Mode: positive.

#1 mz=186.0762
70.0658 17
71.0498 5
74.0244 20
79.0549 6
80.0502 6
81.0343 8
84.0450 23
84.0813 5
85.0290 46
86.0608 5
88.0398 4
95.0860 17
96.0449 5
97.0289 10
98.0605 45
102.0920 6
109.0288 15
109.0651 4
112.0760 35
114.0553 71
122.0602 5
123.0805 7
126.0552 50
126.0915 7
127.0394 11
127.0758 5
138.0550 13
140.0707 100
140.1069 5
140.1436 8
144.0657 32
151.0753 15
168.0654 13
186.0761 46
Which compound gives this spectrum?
The ion is C8H12NO4+. Estimated probability 0.99. tR 226 s.
Peak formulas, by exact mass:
186.0761: precursor
168.0654: C8H10NO3+ (loss of H2O)
144.0657: C6H10NO3+ (loss of C2H2O)
140.0707: C7H10NO2+ (loss of CH2O2)
138.0550: C7H8NO2+ (loss of CH4O2)
127.0758: C7H11O2+ (loss of CHNO2)
127.0394: C6H7O3+ (loss of C2H5NO)
126.0552: C6H8NO2+ (loss of C2H4O2)
122.0602: C7H8NO+ (loss of CH2O2 + H2O)
114.0553: C5H8NO2+ (loss of C3H4O2)
112.0760: C6H10NO+ (loss of C2H2O3)
109.0651: C7H9O+ (loss of CH3NO3)
109.0288: C6H5O2+ (loss of C2H7NO2)
102.0920: C5H12NO+ (loss of C3O3)
98.0605: C5H8NO+ (loss of C3H4O3)
97.0289: C5H5O2+ (loss of C3H7NO2)
96.0449: C5H6NO+ (loss of C3H6O3)
95.0860: C7H11+ (loss of CHNO4)
88.0398: C3H6NO2+ (loss of C5H6O2)
86.0608: C4H8NO+
85.0290: C4H5O2+
84.0813: C5H10N+
84.0450: C4H6NO+
81.0343: C5H5O+
80.0502: C5H6N+
79.0549: C6H7+
74.0244: C2H4NO2+
71.0498: C4H7O+
70.0658: C4H8N+

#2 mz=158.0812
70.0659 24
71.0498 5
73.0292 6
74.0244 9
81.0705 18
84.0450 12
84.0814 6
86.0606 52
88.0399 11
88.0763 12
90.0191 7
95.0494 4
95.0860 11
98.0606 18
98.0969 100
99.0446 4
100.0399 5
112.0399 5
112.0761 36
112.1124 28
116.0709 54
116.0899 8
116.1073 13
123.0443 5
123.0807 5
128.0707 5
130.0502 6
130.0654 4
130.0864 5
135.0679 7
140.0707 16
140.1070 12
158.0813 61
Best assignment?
The ion is C7H12NO3+. Estimated probability 0.99. tR 230 s.
Peak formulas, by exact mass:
158.0813: precursor
140.0707: C7H10NO2+ (loss of H2O)
130.0864: C6H12NO2+ (loss of CO)
130.0502: C5H8NO3+ (loss of C2H4)
128.0707: C6H10NO2+ (loss of CH2O)
123.0443: C7H7O2+ (loss of H2O + NH3)
116.0709: C5H10NO2+ (loss of C2H2O)
112.0761: C6H10NO+ (loss of CH2O2)
112.0399: C5H6NO2+ (loss of C2H6O)
100.0399: C4H6NO2+ (loss of C3H6O)
99.0446: C5H7O2+ (loss of C2H5NO)
98.0606: C5H8NO+ (loss of C2H4O2)
95.0494: C6H7O+ (loss of CH5NO2)
90.0191: C2H4NO3+ (loss of C5H8)
88.0763: C4H10NO+ (loss of C3H2O2)
88.0399: C3H6NO2+ (loss of C4H6O)
86.0606: C4H8NO+ (loss of C3H4O2)
84.0814: C5H10N+ (loss of C2H2O3)
84.0450: C4H6NO+ (loss of C3H6O2)
81.0705: C6H9+ (loss of CH3NO3)
74.0244: C2H4NO2+ (loss of C5H8O)
73.0292: C3H5O2+ (loss of C4H7NO)
71.0498: C4H7O+ (loss of C3H5NO2)
70.0659: C4H8N+ (loss of C3H4O3)

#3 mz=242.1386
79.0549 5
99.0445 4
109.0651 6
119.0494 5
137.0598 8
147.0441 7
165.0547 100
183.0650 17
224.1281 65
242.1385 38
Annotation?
The ion is C12H20NO4+. Estimated probability 0.98. tR 230 s.
Peak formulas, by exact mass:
242.1385: precursor
224.1281: C12H18NO3+ (loss of H2O)
183.0650: C9H11O4+ (loss of C3H9N)
165.0547: C9H9O3+ (loss of C3H11NO)
147.0441: C9H7O2+ (loss of C3H13NO2)
137.0598: C8H9O2+
119.0494: C8H7O+
109.0651: C7H9O+
99.0445: C5H7O2+
79.0549: C6H7+

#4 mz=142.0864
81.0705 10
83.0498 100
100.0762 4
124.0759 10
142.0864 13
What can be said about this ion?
The ion is C7H12NO2+. Estimated probability 0.96. tR 233 s.
Peak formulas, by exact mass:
142.0864: precursor
124.0759: C7H10NO+ (loss of H2O)
100.0762: C5H10NO+ (loss of C2H2O)
83.0498: C5H7O+ (loss of C2H5NO)
81.0705: C6H9+ (loss of CH3NO2)

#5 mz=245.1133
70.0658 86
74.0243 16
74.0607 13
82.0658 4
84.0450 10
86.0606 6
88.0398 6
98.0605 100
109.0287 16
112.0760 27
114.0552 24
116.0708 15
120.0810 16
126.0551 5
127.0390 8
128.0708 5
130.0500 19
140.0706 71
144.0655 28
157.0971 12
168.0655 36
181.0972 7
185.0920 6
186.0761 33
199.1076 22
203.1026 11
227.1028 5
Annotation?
Likely formula C10H16N2O5 ([M+H]+, ion C10H17N2O5+). Likely class: Carboxylic acids and derivatives. Estimated probability 0.84. tR 235 s.
Peak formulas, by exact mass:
227.1028: C10H15N2O4+ (loss of H2O)
203.1026: C8H15N2O4+ (loss of C2H2O)
199.1076: C9H15N2O3+ (loss of CH2O2)
186.0761: C8H12NO4+ (loss of C2H5NO)
185.0920: C8H13N2O3+ (loss of C2H4O2)
181.0972: C9H13N2O2+ (loss of CH2O2 + H2O)
168.0655: C8H10NO3+ (loss of C2H7NO2)
157.0971: C7H13N2O2+ (loss of C3H4O3)
144.0655: C6H10NO3+
140.0706: C7H10NO2+
130.0500: C5H8NO3+
128.0708: C6H10NO2+
127.0390: C6H7O3+
126.0551: C6H8NO2+
120.0810: C8H10N+
116.0708: C5H10NO2+
114.0552: C5H8NO2+
112.0760: C6H10NO+
109.0287: C6H5O2+
98.0605: C5H8NO+
88.0398: C3H6NO2+
86.0606: C4H8NO+
84.0450: C4H6NO+
82.0658: C5H8N+
74.0607: C3H8NO+
74.0243: C2H4NO2+
70.0658: C4H8N+

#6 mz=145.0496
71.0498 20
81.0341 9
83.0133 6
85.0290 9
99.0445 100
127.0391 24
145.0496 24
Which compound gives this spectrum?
The ion is C6H9O4+. Estimated probability 1.00. tR 238 s.
Peak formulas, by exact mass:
145.0496: precursor
127.0391: C6H7O3+ (loss of H2O)
99.0445: C5H7O2+ (loss of CH2O2)
85.0290: C4H5O2+ (loss of C2H4O2)
83.0133: C4H3O2+ (loss of C2H6O2)
81.0341: C5H5O+ (loss of CH2O2 + H2O)
71.0498: C4H7O+ (loss of C2H2O3)

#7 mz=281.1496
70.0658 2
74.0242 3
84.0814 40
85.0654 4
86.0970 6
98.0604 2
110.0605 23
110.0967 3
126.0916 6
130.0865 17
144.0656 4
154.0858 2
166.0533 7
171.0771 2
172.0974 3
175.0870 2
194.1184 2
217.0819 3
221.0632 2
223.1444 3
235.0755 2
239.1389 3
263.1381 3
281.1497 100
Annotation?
Likely formula C14H20N2O4 ([M+H]+, ion C14H21N2O4+). Likely class: Carboxylic acids and derivatives. Estimated probability 0.93. tR 240 s.
Chance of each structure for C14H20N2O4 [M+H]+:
CC(=O)NC(CCCCNc1ccc(O)cc1)C(=O)O (in silico), p=11%
not listed, p=89%
Peak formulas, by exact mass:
281.1497: precursor
239.1389: C12H19N2O3+ (loss of C2H2O)
223.1444: C12H19N2O2+ (loss of C2H2O2)
194.1184: C11H16NO2+ (loss of C3H5NO2)
175.0870: C10H11N2O+
172.0974: C8H14NO3+
171.0771: C7H11N2O3+
166.0533: C11H6N2+•
154.0858: C8H12NO2+
144.0656: C6H10NO3+
130.0865: C6H12NO2+
126.0916: C7H12NO+
110.0967: C7H12N+
110.0605: C6H8NO+
98.0604: C5H8NO+
86.0970: C5H12N+
85.0654: C5H9O+
84.0814: C5H10N+
74.0242: C2H4NO2+
70.0658: C4H8N+

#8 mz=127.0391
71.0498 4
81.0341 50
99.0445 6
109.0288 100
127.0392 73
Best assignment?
The ion is C6H7O3+. Estimated probability 1.00. tR 244 s.
Peak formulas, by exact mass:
127.0392: precursor
109.0288: C6H5O2+ (loss of H2O)
99.0445: C5H7O2+ (loss of CO)
81.0341: C5H5O+ (loss of CH2O2)
71.0498: C4H7O+ (loss of C2O2)

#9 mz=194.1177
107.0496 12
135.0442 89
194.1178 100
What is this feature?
The ion is C11H16NO2+. Estimated probability 1.00. tR 247 s.
Peak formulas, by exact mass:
194.1178: precursor
135.0442: C8H7O2+ (loss of C3H9N)
107.0496: C7H7O+ (loss of C4H9NO)

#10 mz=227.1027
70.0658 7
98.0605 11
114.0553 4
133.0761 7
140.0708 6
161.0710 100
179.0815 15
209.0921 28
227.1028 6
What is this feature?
The ion is C10H15N2O4+. Estimated probability 0.98. tR 248 s.
Peak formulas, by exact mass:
227.1028: precursor
209.0921: C10H13N2O3+ (loss of H2O)
179.0815: C9H11N2O2+ (loss of CH4O2)
161.0710: C9H9N2O+ (loss of CH6O3)
140.0708: C7H10NO2+ (loss of C3H5NO2)
133.0761: C8H9N2+ (loss of C2H6O4)
114.0553: C5H8NO2+
98.0605: C5H8NO+
70.0658: C4H8N+

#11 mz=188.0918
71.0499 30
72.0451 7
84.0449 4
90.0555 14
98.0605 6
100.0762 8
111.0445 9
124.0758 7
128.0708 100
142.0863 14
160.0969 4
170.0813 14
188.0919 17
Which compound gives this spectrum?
Likely formula C8H13NO4 ([M+H]+, ion C8H14NO4+). Estimated probability 0.74. tR 252 s.
Peak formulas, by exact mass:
188.0919: precursor
170.0813: C8H12NO3+ (loss of H2O)
160.0969: C7H14NO3+ (loss of CO)
142.0863: C7H12NO2+ (loss of CH2O2)
128.0708: C6H10NO2+ (loss of C2H4O2)
124.0758: C7H10NO+ (loss of CH2O2 + H2O)
111.0445: C6H7O2+ (loss of C2H7NO2)
100.0762: C5H10NO+ (loss of C3H4O3)
98.0605: C5H8NO+ (loss of C3H6O3)
90.0555: C3H8NO2+ (loss of C5H6O2)
84.0449: C4H6NO+
72.0451: C3H6NO+
71.0499: C4H7O+

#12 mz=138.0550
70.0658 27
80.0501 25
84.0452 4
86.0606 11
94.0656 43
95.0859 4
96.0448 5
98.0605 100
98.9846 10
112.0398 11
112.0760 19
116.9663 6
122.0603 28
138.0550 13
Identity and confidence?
The ion is C7H8NO2+. Estimated probability 0.94. tR 256 s.
Peak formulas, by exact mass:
138.0550: precursor
112.0398: C5H6NO2+ (loss of C2H2)
96.0448: C5H6NO+ (loss of C2H2O)
94.0656: C6H8N+ (loss of CO2)
84.0452: C4H6NO+ (loss of C3H2O)
80.0501: C5H6N+ (loss of C2H2O2)

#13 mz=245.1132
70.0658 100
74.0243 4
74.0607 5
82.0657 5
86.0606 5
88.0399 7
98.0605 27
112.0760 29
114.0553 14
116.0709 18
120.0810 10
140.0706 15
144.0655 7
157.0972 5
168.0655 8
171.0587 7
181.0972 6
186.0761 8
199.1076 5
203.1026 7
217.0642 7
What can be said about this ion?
Likely formula C10H16N2O5 ([M+H]+, ion C10H17N2O5+). Likely class: Carboxylic acids and derivatives. Estimated probability 0.94. tR 259 s.
Chance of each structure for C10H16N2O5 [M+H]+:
CC(=O)N1CCCC1C(=O)NC(CO)C(=O)O (in silico), p=9%
Prolylglutamic acid, O=C(O)CCC(NC(=O)C1CCCN1)C(=O)O, p=3%
not listed, p=88%
Peak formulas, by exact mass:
203.1026: C8H15N2O4+ (loss of C2H2O)
199.1076: C9H15N2O3+ (loss of CH2O2)
186.0761: C8H12NO4+ (loss of C2H5NO)
181.0972: C9H13N2O2+ (loss of CH2O2 + H2O)
168.0655: C8H10NO3+ (loss of C2H7NO2)
157.0972: C7H13N2O2+ (loss of C3H4O3)
144.0655: C6H10NO3+
140.0706: C7H10NO2+
120.0810: C8H10N+
116.0709: C5H10NO2+
114.0553: C5H8NO2+
112.0760: C6H10NO+
98.0605: C5H8NO+
88.0399: C3H6NO2+
86.0606: C4H8NO+
82.0657: C5H8N+
74.0607: C3H8NO+
74.0243: C2H4NO2+
70.0658: C4H8N+

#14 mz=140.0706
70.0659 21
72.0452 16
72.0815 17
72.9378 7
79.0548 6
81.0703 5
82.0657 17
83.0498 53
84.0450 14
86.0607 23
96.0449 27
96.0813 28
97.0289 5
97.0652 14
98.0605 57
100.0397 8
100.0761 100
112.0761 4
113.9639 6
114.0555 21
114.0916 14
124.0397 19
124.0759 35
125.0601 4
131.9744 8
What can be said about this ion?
The ion is C7H10NO2+. Estimated probability 0.99. tR 262 s.
Peak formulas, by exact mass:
124.0397: C6H6NO2+ (loss of CH4)
114.0555: C5H8NO2+ (loss of C2H2)
112.0761: C6H10NO+ (loss of CO)
100.0397: C4H6NO2+ (loss of C3H4)
98.0605: C5H8NO+ (loss of C2H2O)
97.0652: C6H9O+ (loss of HNCO)
97.0289: C5H5O2+ (loss of C2H5N)
96.0813: C6H10N+ (loss of CO2)
96.0449: C5H6NO+ (loss of C2H4O)
86.0607: C4H8NO+ (loss of C3H2O)
84.0450: C4H6NO+ (loss of C3H4O)
83.0498: C5H7O+ (loss of C2H3NO)
82.0657: C5H8N+ (loss of C2H2O2)
81.0703: C6H9+ (loss of CHNO2)
79.0548: C6H7+ (loss of CH3NO2)
72.0452: C3H6NO+ (loss of C4H4O)
70.0659: C4H8N+ (loss of C3H2O2)

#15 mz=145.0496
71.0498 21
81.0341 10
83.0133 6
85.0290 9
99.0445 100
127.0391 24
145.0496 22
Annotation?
The ion is C6H9O4+. Estimated probability 1.00. tR 263 s.
Peak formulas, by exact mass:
145.0496: precursor
127.0391: C6H7O3+ (loss of H2O)
99.0445: C5H7O2+ (loss of CH2O2)
85.0290: C4H5O2+ (loss of C2H4O2)
83.0133: C4H3O2+ (loss of C2H6O2)
81.0341: C5H5O+ (loss of CH2O2 + H2O)
71.0498: C4H7O+ (loss of C2H2O3)

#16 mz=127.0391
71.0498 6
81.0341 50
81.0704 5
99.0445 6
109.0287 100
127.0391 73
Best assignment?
The ion is C6H7O3+. Estimated probability 1.00. tR 267 s.
Peak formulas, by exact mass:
127.0391: precursor
109.0287: C6H5O2+ (loss of H2O)
99.0445: C5H7O2+ (loss of CO)
81.0341: C5H5O+ (loss of CH2O2)
71.0498: C4H7O+ (loss of C2O2)

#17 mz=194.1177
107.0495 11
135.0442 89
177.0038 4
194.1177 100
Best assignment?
The ion is C11H16NO2+. Estimated probability 1.00. tR 273 s.
Peak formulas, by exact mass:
194.1177: precursor
135.0442: C8H7O2+ (loss of C3H9N)
107.0495: C7H7O+ (loss of C4H9NO)

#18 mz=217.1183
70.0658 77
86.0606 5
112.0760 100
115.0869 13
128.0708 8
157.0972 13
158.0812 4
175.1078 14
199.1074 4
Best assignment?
Putatively 2,5-Bis(acetylamino)pentanoic acid (C9H16N2O4, [M+H]+): C(C)(=O)NCCCC(NC(C)=O)C(=O)O Regioisomers cannot be ruled out by MS2. Belongs to Organic acids and derivatives / Carboxylic acids and derivatives. tR 274 s.
Peak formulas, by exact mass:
199.1074: C9H15N2O3+ (loss of H2O)
175.1078: C7H15N2O3+ (loss of C2H2O)
158.0812: C7H12NO3+ (loss of C2H5NO)
157.0972: C7H13N2O2+ (loss of C2H4O2)
115.0869: C5H11N2O+
112.0760: C6H10NO+
70.0658: C4H8N+

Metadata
Source: Streptomyces pratensis
MS platform: Q Exactive
Sample: medium: SY; genotype: wild type; extract: PBS
Dataset: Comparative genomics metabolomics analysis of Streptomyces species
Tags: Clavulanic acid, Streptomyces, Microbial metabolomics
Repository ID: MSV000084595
